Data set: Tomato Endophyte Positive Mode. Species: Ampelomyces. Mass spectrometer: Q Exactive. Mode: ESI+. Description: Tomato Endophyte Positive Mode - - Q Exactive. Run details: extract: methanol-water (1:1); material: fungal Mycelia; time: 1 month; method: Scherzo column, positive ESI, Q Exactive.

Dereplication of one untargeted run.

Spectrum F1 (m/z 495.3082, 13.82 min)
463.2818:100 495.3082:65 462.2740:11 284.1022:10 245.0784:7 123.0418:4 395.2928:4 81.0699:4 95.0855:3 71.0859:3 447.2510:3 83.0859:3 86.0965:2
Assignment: Unknown.

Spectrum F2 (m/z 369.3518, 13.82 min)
369.3518:100[C27H45+ (precursor)] 147.1169:57[C11H15+] 161.1326:48[C12H17+] 109.1012:43[C8H13+] 95.0856:43[C7H11+] 135.1169:41[C10H15+] 81.0700:39[C6H9+] 105.0699:21[C8H9+] 107.0855:21[C8H11+] 149.1326:20[C11H17+] 83.0856:20[C6H11+] 119.0856:19[C9H11+] 93.0700:19[C7H9+] 175.1482:18[C13H19+] 133.1012:18[C10H13+] 121.1012:17[C9H13+] 123.1169:16[C9H15+] 97.1013:12[C7H13+] 215.1796:11[C16H23+] 243.2107:10[C18H27+] 91.0542:9[C7H7+] 189.1641:9[C14H21+] 111.1167:8[C8H15+] 259.2412:7[C19H31+] 203.1796:7[C15H23+] 287.2729:7[C21H35+ (C6H10 lost)] 229.1954:7[C17H25+] 163.1482:7[C12H19+]
Assignment: Ion formula C27H45+; adduct and structure open. Class: Steroids and steroid derivatives. Estimated probability 1.00.

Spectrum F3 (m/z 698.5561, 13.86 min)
262.2529:100[C18H32N+] 94.0653:13[C6H8N+] 518.4930:12[C34H64NO2+] 280.2633:8[C18H34NO+] 500.4816:6[C34H62NO+] 81.0700:5[C6H9+] 263.2570:5 537.3216:5 250.2529:5[C17H32N+] 93.0700:5[C7H9+] 95.0855:5[C7H11+] 680.5469:4[C40H74NO7+ (H2O lost)] 79.0544:4[C6H7+] 133.1013:4 82.0654:3 119.0856:3 91.0544:3 96.0810:3 121.1013:3 105.0698:3 256.2647:3 160.0432:2 109.1014:2 264.2635:2 107.0856:2 95.0729:2 83.0856:2
Assignment: C40H76NO8+; most likely C40H75NO8 as [M+H]+. No structure assigned. Class: Sphingolipids. Estimated probability 0.99.

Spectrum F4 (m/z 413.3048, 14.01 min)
413.3052:100[C27H41O3+ (precursor)] 343.2634:71[C23H35O2+ (C4H6O lost)] 377.2842:61[C27H37O+ (2 H2O lost)] 71.0494:57[C4H7O+] 81.0700:55[C6H9+] 95.0856:48[C7H11+] 83.0857:43[C6H11+] 395.2942:33[C27H39O2+ (H2O lost)] 225.1637:28[C17H21+] 199.1119:28[C14H15O+] 245.1174:24[C15H17O3+] 217.1227:23[C14H17O2+] 109.1012:23[C8H13+] 195.1167:20[C15H15+] 107.0855:20[C8H11+] 271.1692:19[C18H23O2+] 185.0961:19[C13H13O+] 97.1012:18[C7H13+] 135.1168:18[C10H15+] 93.0698:18[C7H9+] 213.1280:17[C15H17O+] 121.1013:16[C9H13+] 143.0858:16[C11H11+] 251.1429:16 159.0807:16[C11H11O+] 227.1431:15[C16H19O+] 145.1012:14[C11H13+] 173.0964:14[C12H13O+]
Assignment: Ion formula C27H41O3+; adduct and structure open. Estimated probability 1.00.

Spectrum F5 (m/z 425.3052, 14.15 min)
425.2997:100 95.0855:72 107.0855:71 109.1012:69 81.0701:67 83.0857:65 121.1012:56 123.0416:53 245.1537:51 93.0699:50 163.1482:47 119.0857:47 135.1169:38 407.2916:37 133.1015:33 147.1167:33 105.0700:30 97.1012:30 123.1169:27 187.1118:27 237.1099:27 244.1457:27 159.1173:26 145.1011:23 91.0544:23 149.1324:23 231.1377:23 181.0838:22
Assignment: Not annotated.
